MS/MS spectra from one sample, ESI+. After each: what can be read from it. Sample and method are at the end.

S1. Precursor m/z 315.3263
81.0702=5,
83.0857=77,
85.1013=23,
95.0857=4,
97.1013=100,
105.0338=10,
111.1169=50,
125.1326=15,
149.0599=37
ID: Ion formula probably C20H43O2+. Retention 7.1 min.
Fragment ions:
- 125.1326 C9H17+
- 111.1169 C8H15+
- 97.1013 C7H13+
- 85.1013 C6H13+
- 83.0857 C6H11+
- 81.0702 C6H9+
Possible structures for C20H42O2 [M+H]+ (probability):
- icosane-1,16-diol, CCCCC(O)CCCCCCCCCCCCCCCO, p=0.11
- icosane-1,2-diol, CCCCCCCCCCCCCCCCCCC(O)CO, p=0.08
- icosane-1,4-diol, CCCCCCCCCCCCCCCCC(O)CCCO, p=0.06
- 2,6,11,15-tetramethylhexadecane-6,11-diol, CC(C)CCCC(C)(O)CCCCC(C)(O)CCCC(C)C, p=0.04
- not listed, p=0.71

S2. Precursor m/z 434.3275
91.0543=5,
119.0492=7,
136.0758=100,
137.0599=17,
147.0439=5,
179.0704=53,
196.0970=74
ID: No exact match. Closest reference: Phe-C17:0, CCCCCCCCCCCCCCCCC(=O)NC(Cc1ccccc1)C(=O)O ([M+H]+ 418.3316), shifted by +15.9949 (+O). Ion C26H44NO4+, neutral C26H43NO4. Most simply an extra oxygen (hydroxylated or oxidized form), position undetermined. Treat the relationship as a lead only. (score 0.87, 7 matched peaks). Retention 7.1 min.
Fragment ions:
- 196.0970 C10H14NO3+
- 179.0704 C10H11O3+
- 147.0439 C9H7O2+
- 137.0599 C8H9O2+
- 136.0758 C8H10NO+
- 119.0492 C8H7O+

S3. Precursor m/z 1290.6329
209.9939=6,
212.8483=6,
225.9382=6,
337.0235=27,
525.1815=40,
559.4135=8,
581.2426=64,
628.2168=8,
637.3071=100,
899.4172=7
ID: No confident match or formula. Retention 7.3 min.

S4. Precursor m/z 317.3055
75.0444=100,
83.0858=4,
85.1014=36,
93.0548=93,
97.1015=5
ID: Lipid MG O-16:0 (C19H40O3, [M+H]+); chains and positions are not fixed. Retention 7.3 min.
Fragment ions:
- 97.1015 C7H13+
- 93.0548 C3H9O3+
- 85.1014 C6H13+
- 75.0444 C3H7O2+

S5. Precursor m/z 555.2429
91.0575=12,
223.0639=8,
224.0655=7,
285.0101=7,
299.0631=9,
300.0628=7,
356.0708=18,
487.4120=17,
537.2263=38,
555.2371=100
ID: Not annotated. Retention 7.6 min.

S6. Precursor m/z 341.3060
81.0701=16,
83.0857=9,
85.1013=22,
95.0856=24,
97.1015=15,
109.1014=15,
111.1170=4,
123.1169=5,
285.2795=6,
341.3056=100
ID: The ion is C21H41O3+. Likely class: Glycerolipids. Retention 7.7 min.
Fragment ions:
- 341.3056 C21H41O3+ (precursor)
- 285.2795 C18H37O2+ (loss of C3H4O)
- 123.1169 C9H15+
- 111.1170 C8H15+
- 109.1014 C8H13+
- 97.1015 C7H13+
- 95.0856 C7H11+
- 85.1013 C6H13+
- 83.0857 C6H11+
- 81.0701 C6H9+

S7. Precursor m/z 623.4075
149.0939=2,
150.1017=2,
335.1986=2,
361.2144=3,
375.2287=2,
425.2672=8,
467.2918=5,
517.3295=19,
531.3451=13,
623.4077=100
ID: C40H56NaO4+; most likely C40H56O4 as [M+Na]+. No structure assigned. Likely class: Prenol lipids. Retention 8.0 min.
Fragment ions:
- 623.4077 C40H56NaO4+ (precursor)
- 531.3451 C33H48NaO4+ (loss of C7H8)
- 517.3295 C32H46NaO4+
- 467.2918 C31H40NaO2+
- 425.2672 C25H38NaO4+
- 375.2287 C24H32NaO2+
- 361.2144 C23H30NaO2+
- 335.1986 C21H28NaO2+
- 149.0939 C8H14NaO+
Possible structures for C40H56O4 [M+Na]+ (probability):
- violaxanthin, CC(C=CC=C(C)C=CC12OC1(C)CC(O)CC2(C)C)=CC=CC=C(C)C=CC=C(C)C=CC12OC1(C)CC(O)CC2(C)C, p=0.06
- capsorubin, CC(C=CC=C(C)C=CC(=O)C1(C)CC(O)CC1(C)C)=CC=CC=C(C)C=CC=C(C)C=CC(=O)C1(C)CC(O)CC1(C)C, p=0.05
- 9'-cis-neoxanthin, CC(C=C=C1C(C)(C)CC(O)CC1(C)O)=CC=CC(C)=CC=CC=C(C)C=CC=C(C)C=CC12OC1(C)CC(O)CC2(C)C, p=0.04
- not listed, p=0.85

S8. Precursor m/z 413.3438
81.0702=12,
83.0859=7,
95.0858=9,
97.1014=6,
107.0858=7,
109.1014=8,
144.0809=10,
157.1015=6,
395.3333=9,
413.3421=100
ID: The ion is C28H45O2+. Retention 8.0 min.
Fragment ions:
- 413.3421 C28H45O2+ (precursor)
- 157.1015 C12H13+
- 109.1014 C8H13+
- 107.0858 C8H11+
- 97.1014 C7H13+
- 95.0858 C7H11+
- 83.0859 C6H11+
- 81.0702 C6H9+
Possible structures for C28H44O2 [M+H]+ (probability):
- 1alpha-hydroxyvitamin D2, C=C1C(=CC=C2CCCC3(C)C2CCC3C(C)C=CC(C)C(C)C)CC(O)CC1O, p=0.05
- 3beta-hydroxyergosta-8,24(28)-dien-7-one, C=C(CCC(C)C1CCC2C3=C(CCC21C)C1(C)CCC(O)CC1CC3=O)C(C)C, p=0.05
- not listed, p=0.90

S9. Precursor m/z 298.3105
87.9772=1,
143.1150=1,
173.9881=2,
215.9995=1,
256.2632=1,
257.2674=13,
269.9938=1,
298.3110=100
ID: Not annotated. Retention 8.0 min.

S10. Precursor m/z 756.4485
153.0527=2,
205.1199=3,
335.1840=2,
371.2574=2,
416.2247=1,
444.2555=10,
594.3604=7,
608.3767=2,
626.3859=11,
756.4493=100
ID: Unassigned. Retention 8.1 min.

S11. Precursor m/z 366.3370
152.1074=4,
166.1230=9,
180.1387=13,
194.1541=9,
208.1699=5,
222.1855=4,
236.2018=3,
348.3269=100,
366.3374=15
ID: C23H44NO2+; most likely C23H43NO2 as [M+H]+. No structure assigned. Retention 8.1 min.
Fragment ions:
- 366.3374 C23H44NO2+ (precursor)
- 348.3269 C23H42NO+ (loss of H2O)
- 222.1855 C14H24NO+
- 208.1699 C13H22NO+
- 194.1541 C12H20NO+
- 180.1387 C11H18NO+
- 166.1230 C10H16NO+
- 152.1074 C9H14NO+

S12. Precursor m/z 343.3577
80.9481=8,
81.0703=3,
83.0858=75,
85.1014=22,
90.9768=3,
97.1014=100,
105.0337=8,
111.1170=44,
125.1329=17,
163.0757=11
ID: C22H47O2+; most likely C22H46O2 as [M+H]+. No structure assigned. Retention 8.3 min.
Fragment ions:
- 125.1329 C9H17+
- 111.1170 C8H15+
- 97.1014 C7H13+
- 85.1014 C6H13+
- 83.0858 C6H11+

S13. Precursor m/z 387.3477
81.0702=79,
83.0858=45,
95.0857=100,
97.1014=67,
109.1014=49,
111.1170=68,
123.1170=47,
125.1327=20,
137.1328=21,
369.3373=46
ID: C23H47O4+; most likely C23H46O4 as [M+H]+. No structure assigned. Retention 8.3 min.
Fragment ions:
- 369.3373 C23H45O3+ (loss of H2O)
- 137.1328 C10H17+
- 125.1327 C9H17+
- 123.1170 C9H15+
- 111.1170 C8H15+
- 109.1014 C8H13+
- 97.1014 C7H13+
- 95.0857 C7H11+
- 83.0858 C6H11+
- 81.0702 C6H9+
Possible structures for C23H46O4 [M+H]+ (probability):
- CCCCCCCCCCCCCCCCCC(O)CC(O)COC(C)=O (in silico), p=0.19
- not listed, p=0.81

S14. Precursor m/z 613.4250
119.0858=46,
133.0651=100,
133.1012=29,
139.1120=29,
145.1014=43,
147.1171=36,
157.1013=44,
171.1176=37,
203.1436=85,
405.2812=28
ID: Ion formula probably C41H57O4+. Likely class: Prenol lipids. Retention 8.4 min.
Fragment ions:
- 203.1436 C14H19O+
- 171.1176 C13H15+
- 157.1013 C12H13+
- 147.1171 C11H15+
- 145.1014 C11H13+
- 139.1120 C9H15O+
- 133.1012 C10H13+
- 133.0651 C9H9O+
- 119.0858 C9H11+

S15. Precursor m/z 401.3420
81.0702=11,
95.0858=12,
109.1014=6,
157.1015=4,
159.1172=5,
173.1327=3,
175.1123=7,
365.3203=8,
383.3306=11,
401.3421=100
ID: [M+H]+ of C27H44O2. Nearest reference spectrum 7-Oxocholesterol, O=C1C=C2CC(O)CCC2(C)C2CCC3(C)C(C(C)CCCC(C)C)CCC3C12; the fit is partial, so an isomer is as likely. Could also be Calcidiol (C=C1CCC(O)CC1=CC=C1CCCC2(C)C1CCC2C(C)CCCC(C)(C)O). Class: Lipids and lipid-like molecules / Steroids and steroid derivatives. Retention 8.5 min.
Fragment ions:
- 401.3421 C27H45O2+ (precursor)
- 383.3306 C27H43O+ (loss of H2O)
- 365.3203 C27H41+ (loss of 2 H2O)
- 175.1123 C12H15O+
- 173.1327 C13H17+
- 159.1172 C12H15+
- 157.1015 C12H13+
- 109.1014 C8H13+
- 95.0858 C7H11+
- 81.0702 C6H9+

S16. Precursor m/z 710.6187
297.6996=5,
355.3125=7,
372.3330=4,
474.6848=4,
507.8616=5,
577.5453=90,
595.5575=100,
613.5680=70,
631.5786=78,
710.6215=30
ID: Unassigned. Retention 8.6 min.

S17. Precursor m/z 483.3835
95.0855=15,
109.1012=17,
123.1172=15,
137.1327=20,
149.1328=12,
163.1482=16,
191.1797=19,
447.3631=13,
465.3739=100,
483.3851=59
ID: C32H51O3+; most likely C32H50O3 as [M+H]+. No structure assigned. Retention 8.7 min.
Fragment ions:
- 483.3851 C32H51O3+ (precursor)
- 465.3739 C32H49O2+ (loss of H2O)
- 447.3631 C32H47O+ (loss of 2 H2O)
- 191.1797 C14H23+
- 163.1482 C12H19+
- 149.1328 C11H17+
- 137.1327 C10H17+
- 123.1172 C9H15+
- 109.1012 C8H13+
- 95.0855 C7H11+
Possible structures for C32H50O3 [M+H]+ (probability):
- C=C(C)C1CCC2(C=CC(=O)O)CCC3(C)C(CCC4C5(C)CCC(O)C(C)(C)C5CCC43C)C12, p=0.10
- CCC(=O)C12CCC3(C)C(CCC4C5(C)CCC(O)C(C)(C)C5CCC43C)C1=C(C(C)C)C(=O)C2, p=0.04
- not listed, p=0.86

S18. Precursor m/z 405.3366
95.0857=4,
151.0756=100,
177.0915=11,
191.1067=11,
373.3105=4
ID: Ion formula probably C26H45O3+. Retention 8.8 min.
Fragment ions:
- 373.3105 C25H41O2+ (loss of CH4O)
- 191.1067 C12H15O2+
- 177.0915 C11H13O2+
- 151.0756 C9H11O2+

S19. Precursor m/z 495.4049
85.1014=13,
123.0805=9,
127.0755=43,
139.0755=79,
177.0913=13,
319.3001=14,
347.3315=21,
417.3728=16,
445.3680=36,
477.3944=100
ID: The ion is C30H55O5+. Retention 8.9 min.
Fragment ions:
- 477.3944 C30H53O4+ (loss of H2O)
- 445.3680 C29H49O3+ (loss of CH6O2)
- 417.3728 C28H49O2+ (loss of C2H6O3)
- 347.3315 C24H43O+
- 319.3001 C22H39O+
- 177.0913 C11H13O2+
- 139.0755 C8H11O2+
- 127.0755 C7H11O2+
- 123.0805 C8H11O+
- 85.1014 C6H13+

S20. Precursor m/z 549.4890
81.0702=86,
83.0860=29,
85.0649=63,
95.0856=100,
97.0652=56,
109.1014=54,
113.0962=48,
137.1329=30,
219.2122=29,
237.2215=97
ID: The ion is C35H65O4+. Retention 8.9 min.
Fragment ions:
- 237.2215 C16H29O+
- 137.1329 C10H17+
- 113.0962 C7H13O+
- 109.1014 C8H13+
- 97.0652 C6H9O+
- 95.0856 C7H11+
- 85.0649 C5H9O+
- 83.0860 C6H11+
- 81.0702 C6H9+

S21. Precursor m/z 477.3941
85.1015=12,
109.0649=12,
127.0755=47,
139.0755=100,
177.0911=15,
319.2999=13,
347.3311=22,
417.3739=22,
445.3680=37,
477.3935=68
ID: The ion is C30H53O4+. Retention 8.9 min.
Fragment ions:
- 477.3935 C30H53O4+ (precursor)
- 445.3680 C29H49O3+ (loss of CH4O)
- 417.3739 C28H49O2+ (loss of C2H4O2)
- 347.3311 C24H43O+
- 319.2999 C22H39O+
- 177.0911 C11H13O2+
- 139.0755 C8H11O2+
- 127.0755 C7H11O2+
- 109.0649 C7H9O+
- 85.1015 C6H13+

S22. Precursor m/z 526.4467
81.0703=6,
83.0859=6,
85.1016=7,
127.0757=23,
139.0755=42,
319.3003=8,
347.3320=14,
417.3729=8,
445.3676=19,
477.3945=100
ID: The ion is C31H60NO5+. Retention 8.9 min.
Fragment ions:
- 477.3945 C30H53O4+ (loss of CH7NO)
- 445.3676 C29H49O3+ (loss of C2H11NO2)
- 417.3729 C28H49O2+
- 347.3320 C24H43O+
- 319.3003 C22H39O+
- 139.0755 C8H11O2+
- 127.0757 C7H11O2+
- 85.1016 C6H13+
- 83.0859 C6H11+
- 81.0703 C6H9+

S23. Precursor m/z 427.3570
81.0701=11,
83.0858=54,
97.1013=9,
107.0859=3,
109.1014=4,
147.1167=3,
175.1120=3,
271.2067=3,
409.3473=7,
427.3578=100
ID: The ion is C29H47O2+. Likely class: Steroids and steroid derivatives. Retention 9.1 min.
Fragment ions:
- 427.3578 C29H47O2+ (precursor)
- 409.3473 C29H45O+ (loss of H2O)
- 271.2067 C19H27O+
- 175.1120 C12H15O+
- 147.1167 C11H15+
- 109.1014 C8H13+
- 107.0859 C8H11+
- 97.1013 C7H13+
- 83.0858 C6H11+
- 81.0701 C6H9+

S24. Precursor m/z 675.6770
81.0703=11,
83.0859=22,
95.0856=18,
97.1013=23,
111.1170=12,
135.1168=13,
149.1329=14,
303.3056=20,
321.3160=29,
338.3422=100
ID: The ion is C44H87N2O2+. Likely class: Fatty Acyls. Retention 9.1 min.
Fragment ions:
- 338.3422 C22H44NO+
- 321.3160 C22H41O+
- 303.3056 C22H39+
- 149.1329 C11H17+
- 135.1168 C10H15+
- 111.1170 C8H15+
- 97.1013 C7H13+
- 95.0856 C7H11+
- 83.0859 C6H11+
- 81.0703 C6H9+

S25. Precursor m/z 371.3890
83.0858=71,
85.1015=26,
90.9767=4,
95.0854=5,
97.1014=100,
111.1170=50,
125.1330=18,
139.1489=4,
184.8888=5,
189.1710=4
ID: C24H51O2+; most likely C24H50O2 as [M+H]+. No structure assigned. Likely class: Fatty Acyls. Retention 9.4 min.
Fragment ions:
- 125.1330 C9H17+
- 111.1170 C8H15+
- 97.1014 C7H13+
- 95.0854 C7H11+
- 85.1015 C6H13+
- 83.0858 C6H11+
Possible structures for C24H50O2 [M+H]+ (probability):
- tetracosane-1,14-diol, CCCCCCCCCCC(O)CCCCCCCCCCCCCO, p=0.12
- tetracosane-1,15-diol, CCCCCCCCCC(O)CCCCCCCCCCCCCCO, p=0.09
- tetracosane-1,12-diol, CCCCCCCCCCCCC(O)CCCCCCCCCCCO, p=0.08
- 1,24-Tetracosanediol, OCCCCCCCCCCCCCCCCCCCCCCCCO, p=0.05
- CCCCCCCCCCCC(O)CCCCCCCCCCCCO (in silico), p=0.04
- not listed, p=0.62

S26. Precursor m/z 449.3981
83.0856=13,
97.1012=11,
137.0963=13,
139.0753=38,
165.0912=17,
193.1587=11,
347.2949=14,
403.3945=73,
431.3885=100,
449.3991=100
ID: The ion is C29H53O3+. Retention 9.5 min.
Fragment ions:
- 449.3991 C29H53O3+ (precursor)
- 431.3885 C29H51O2+ (loss of H2O)
- 403.3945 C28H51O+ (loss of CH2O2)
- 347.2949 C23H39O2+
- 193.1587 C13H21O+
- 165.0912 C10H13O2+
- 139.0753 C8H11O2+
- 137.0963 C9H13O+
- 97.1012 C7H13+
- 83.0856 C6H11+

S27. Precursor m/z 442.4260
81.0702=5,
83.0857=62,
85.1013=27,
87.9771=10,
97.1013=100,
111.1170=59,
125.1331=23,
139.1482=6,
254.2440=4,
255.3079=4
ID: The ion is C27H56NO3+. Retention 9.9 min.
Fragment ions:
- 139.1482 C10H19+
- 125.1331 C9H17+
- 111.1170 C8H15+
- 97.1013 C7H13+
- 85.1013 C6H13+
- 83.0857 C6H11+
- 81.0702 C6H9+

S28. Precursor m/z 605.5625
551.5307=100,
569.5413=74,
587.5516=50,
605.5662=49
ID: Ion formula probably C38H73N2O3+. Retention 10.6 min.
Fragment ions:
- 605.5662 C38H73N2O3+ (precursor)
- 587.5516 C38H71N2O2+ (loss of H2O)
- 569.5413 C38H69N2O+ (loss of 2 H2O)
- 551.5307 C38H67N2+ (loss of 3 H2O)

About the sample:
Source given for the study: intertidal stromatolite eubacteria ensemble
Mass spectrometer: Q Exactive
Preparation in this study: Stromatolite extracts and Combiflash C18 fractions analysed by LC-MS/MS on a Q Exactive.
Setting: intertidal pool
Data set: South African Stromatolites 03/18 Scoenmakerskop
